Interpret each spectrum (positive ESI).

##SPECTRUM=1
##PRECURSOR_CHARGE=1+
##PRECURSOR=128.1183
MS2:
128.118 (12) (C6H14N3+ precursor)
112.095 (8)
111.092 (100) (C6H11N2+)
85.076 (20) (C4H9N2+)
83.060 (6) (C4H7N2+)
70.065 (37) (C4H8N+)
60.045 (9)
59.061 (17) (C2H7N2+)
Call: Composition C6H14N3+; not identified further. (p = 1.00). It comes off at 375 s.
Structure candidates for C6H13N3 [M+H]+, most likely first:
  10% 2-(2-methyl-4,5-dihydroimidazol-1-yl)ethanamine, CC1=NCCN1CCN
  90% other

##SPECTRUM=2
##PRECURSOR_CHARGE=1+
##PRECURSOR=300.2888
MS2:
300.289 (21) (C18H38NO2+ precursor)
283.262 (11) (C18H35O2+)
282.279 (5) (C18H36NO+)
180.081 (5)
95.085 (7) (C7H11+)
85.101 (5) (C6H13+)
81.070 (4) (C6H9+)
71.086 (9) (C5H11+)
62.060 (100) (C2H8NO+)
57.070 (10) (C4H9+)
Call: Putatively Palmitoylethanolamide (C18H37NO2, [M+H]+): CCCCCCCCCCCCCCCC(=O)NCCO Chain isomers are possible. It comes off at 336 s.

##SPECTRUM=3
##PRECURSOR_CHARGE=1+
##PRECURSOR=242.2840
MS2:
242.284 (100) (C16H36N+ precursor)
191.997 (3)
190.001 (6)
95.086 (3)
85.101 (25) (C6H13+)
72.089 (2)
71.086 (38) (C5H11+)
69.070 (2) (C5H9+)
58.074 (2)
57.070 (48) (C4H9+)
Call: Composition C16H36N+; not identified further. (p = 1.00). It comes off at 330 s.

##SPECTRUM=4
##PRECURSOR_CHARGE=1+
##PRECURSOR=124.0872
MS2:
124.087 (100) (C6H10N3+ precursor)
107.060 (14) (C6H7N2+)
97.076 (9) (C5H9N2+)
96.068 (7)
83.060 (49) (C4H7N2+)
83.056 (8)
82.053 (72)
81.045 (21) (C4H5N2+)
80.050 (6) (C5H6N+)
56.050 (13) (C3H6N+)
Call: Composition C6H10N3+; not identified further. (p = 1.00). It comes off at 342 s.

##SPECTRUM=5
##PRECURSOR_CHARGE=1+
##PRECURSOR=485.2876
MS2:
314.276 (25)
313.273 (100) (C19H37O3+)
155.010 (17) (C3H8O5P+)
109.101 (5) (C8H13+)
98.984 (8)
95.085 (9)
85.101 (9)
81.070 (6)
71.086 (12)
57.070 (15)
Call: [M+H]+ of C22H45O9P. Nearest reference: LPG 16:0; the fit is partial. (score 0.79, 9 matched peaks). It comes off at 334 s.

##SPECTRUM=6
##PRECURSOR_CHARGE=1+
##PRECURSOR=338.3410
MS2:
338.341 (100) (C22H44NO+ precursor)
321.315 (37) (C22H41O+)
111.117 (42) (C8H15+)
97.101 (75) (C7H13+)
95.086 (49) (C7H11+)
83.086 (79) (C6H11+)
81.070 (44) (C6H9+)
71.086 (38) (C5H11+)
69.070 (65) (C5H9+)
57.070 (53) (C4H9+)
Call: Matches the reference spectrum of FA 22:1 amide: C22H43NO, ion [M+H]+. It comes off at 374 s.

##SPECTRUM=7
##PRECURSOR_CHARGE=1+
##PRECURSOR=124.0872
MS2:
124.087 (92) (C6H10N3+ precursor)
107.060 (6) (C6H7N2+)
97.076 (5) (C5H9N2+)
96.068 (5)
83.061 (42) (C4H7N2+)
83.056 (11)
82.053 (100)
81.045 (27) (C4H5N2+)
56.050 (6) (C3H6N+)
54.034 (4) (C3H4N+)
Call: Composition C6H10N3+; not identified further. (p = 1.00). It comes off at 376 s.

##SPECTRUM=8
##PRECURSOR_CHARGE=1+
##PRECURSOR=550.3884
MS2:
550.387 (11) (C28H57NO7P+ precursor)
185.077 (6)
184.073 (100) (C5H15NO4P+)
125.000 (6) (C2H6O4P+)
105.110 (5)
104.107 (83) (C5H14NO+)
86.096 (17) (C5H12N+)
60.081 (5) (C3H10N+)
Call: [M+H]+ of LPC 20:1, C28H56NO7P (rule-based lipid annotation). Double-bond position and branching are not determined. It comes off at 331 s.

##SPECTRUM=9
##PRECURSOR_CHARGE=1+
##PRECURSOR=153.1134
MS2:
153.113 (57) (C7H13N4+ precursor)
136.087 (27) (C7H10N3+)
112.087 (100) (C5H10N3+)
111.091 (42) (C6H11N2+)
111.079 (92)
110.071 (44) (C5H8N3+)
95.060 (21) (C5H7N2+)
89.002 (13)
85.076 (17) (C4H9N2+)
70.065 (25) (C4H8N+)
Call: Composition C7H13N4+; not identified further. (p = 1.00). It comes off at 341 s.

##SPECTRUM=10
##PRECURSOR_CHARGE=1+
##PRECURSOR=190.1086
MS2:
190.109 (24) (C9H12N5+ precursor)
149.082 (100) (C7H9N4+)
148.087 (26) (C8H10N3+)
124.087 (16) (C6H10N3+)
122.071 (13) (C6H8N3+)
110.071 (15) (C5H8N3+)
108.056 (15) (C5H6N3+)
107.060 (15) (C6H7N2+)
80.050 (16) (C5H6N+)
67.029 (20) (C3H3N2+)
Call: Composition C9H12N5+; not identified further. (p = 0.99). It comes off at 349 s.

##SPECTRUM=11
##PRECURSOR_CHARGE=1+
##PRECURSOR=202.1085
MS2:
202.109 (19) (C10H12N5+ precursor)
179.093 (14)
162.087 (10)
161.082 (100) (C8H9N4+)
134.071 (5) (C7H8N3+)
121.064 (5)
120.056 (15) (C6H6N3+)
93.045 (5) (C5H5N2+)
79.029 (4) (C4H3N2+)
Call: Composition C10H12N5+; not identified further. (p = 0.99). It comes off at 349 s.

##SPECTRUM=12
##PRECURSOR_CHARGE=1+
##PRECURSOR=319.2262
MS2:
187.112 (22) (C13H15O+)
185.133 (19) (C14H17+)
169.101 (22) (C13H13+)
151.112 (35) (C10H15O+)
143.086 (18) (C11H11+)
119.086 (33) (C9H11+)
117.070 (29) (C9H9+)
99.080 (69) (C6H11O+)
91.054 (24) (C7H7+)
71.086 (100) (C5H11+)
Call: Composition C20H31O3+; not identified further. (p = 1.00). It comes off at 320 s.

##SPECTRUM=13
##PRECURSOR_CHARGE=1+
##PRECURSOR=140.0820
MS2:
140.082 (48) (C6H10N3O+ precursor)
123.075 (4)
122.071 (58) (C6H8N3+)
116.972 (11)
99.075 (5)
99.055 (19) (C4H7N2O+)
98.071 (100) (C4H8N3+)
95.060 (6) (C5H7N2+)
58.029 (11) (C2H4NO+)
57.045 (5) (C2H5N2+)
Call: Composition C6H10N3O+; not identified further. (p = 0.99). It comes off at 352 s.

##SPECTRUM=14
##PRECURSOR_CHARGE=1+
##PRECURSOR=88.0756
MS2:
88.076 (19) (C4H10NO+ precursor)
72.937 (5)
72.081 (5)
71.069 (8)
70.065 (100) (C4H8N+)
59.061 (5)
Call: C4H10NO+; most likely C4H9NO as [M+H]+. No structure assigned. (p = 0.99). It comes off at 360 s.
Structure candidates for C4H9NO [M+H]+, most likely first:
  13% 4-Aminobutanal, NCCCC=O
  87% other

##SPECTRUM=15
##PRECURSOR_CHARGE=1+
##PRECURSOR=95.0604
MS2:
95.060 (100) (C5H7N2+ precursor)
81.045 (7) (C4H5N2+)
68.050 (12) (C4H6N+)
56.050 (2) (C3H6N+)
55.042 (3)
55.038 (2)
55.030 (5) (C2H3N2+)
54.034 (41) (C3H4N+)
Call: Composition C5H7N2+; not identified further. (p = 0.92). It comes off at 361 s.

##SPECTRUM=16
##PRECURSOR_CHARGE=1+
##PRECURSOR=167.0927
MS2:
167.093 (11) (C7H11N4O+ precursor)
126.086 (6)
125.082 (100) (C5H9N4+)
124.087 (15) (C6H10N3+)
Call: C7H11N4O+; most likely C7H10N4O as [M+H]+. No structure assigned. (p = 0.95). It comes off at 366 s.
Structure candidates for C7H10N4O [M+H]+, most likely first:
  6% CC(=O)Nc1nc(C)nc(C)n1 (in silico)
  5% CC(=O)Nc1nnc(C)c(C)n1 (in silico)
  4% N-[6-(methylamino)pyrimidin-4-yl]acetamide, CNc1cc(NC(C)=O)ncn1
  85% other

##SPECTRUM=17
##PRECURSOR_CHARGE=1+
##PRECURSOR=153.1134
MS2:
153.113 (39) (C7H13N4+ precursor)
136.087 (28) (C7H10N3+)
112.087 (100) (C5H10N3+)
111.091 (38) (C6H11N2+)
111.079 (79)
110.071 (39) (C5H8N3+)
95.060 (21) (C5H7N2+)
85.076 (14) (C4H9N2+)
71.061 (12) (C3H7N2+)
70.065 (20) (C4H8N+)
Call: Composition C7H13N4+; not identified further. (p = 0.98). It comes off at 373 s.

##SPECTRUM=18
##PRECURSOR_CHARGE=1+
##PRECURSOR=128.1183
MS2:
128.118 (12) (C6H14N3+ precursor)
112.095 (8)
111.092 (100) (C6H11N2+)
85.076 (31) (C4H9N2+)
83.060 (7) (C4H7N2+)
70.065 (49) (C4H8N+)
60.045 (11)
59.061 (20) (C2H7N2+)
Call: Composition C6H14N3+; not identified further. (p = 1.00). It comes off at 348 s.
Structure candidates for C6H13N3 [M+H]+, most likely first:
  10% 2-(2-methyl-4,5-dihydroimidazol-1-yl)ethanamine, CC1=NCCN1CCN
  90% other

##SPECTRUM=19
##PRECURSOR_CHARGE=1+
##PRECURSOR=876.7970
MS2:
603.534 (42) (C39H71O4+)
578.522 (50)
577.519 (100) (C37H69O4+)
109.101 (43) (C8H13+)
97.101 (32) (C7H13+)
95.085 (70) (C7H11+)
83.086 (45) (C6H11+)
81.070 (57) (C6H9+)
69.070 (42) (C5H9+)
57.070 (34) (C4H9+)
Call: [M+NH4]+ of TG 52:2, C55H102O6 (rule-based lipid annotation). It comes off at 359 s.

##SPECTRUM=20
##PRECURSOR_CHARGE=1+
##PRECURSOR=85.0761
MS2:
85.076 (100) (C4H9N2+ precursor)
70.065 (2)
69.058 (1)
69.054 (1)
68.050 (21) (C4H6N+)
58.066 (20) (C3H8N+)
57.053 (7)
57.046 (2) (C2H5N2+)
56.050 (10) (C3H6N+)
Call: Composition C4H9N2+; not identified further. (p = 0.92). It comes off at 350 s.

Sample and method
Source: Mus musculus
Acquired on: Q-Exactive
Preparation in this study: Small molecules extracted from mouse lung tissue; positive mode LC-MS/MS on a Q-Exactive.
Latitude and longitude as deposited: 32.84 N, 117.26 W
Medium: high-fat diet
Setting: In chamber
Material: lung tissue
Method: positive mode LC-MS/MS, Q-Exactive
Time: 6 weeks
Genotype: LDLR knockout
Treatment: intermittent hypoxia/hypercapnia (IHH)
Study: Mouse Lung Tissue Extract
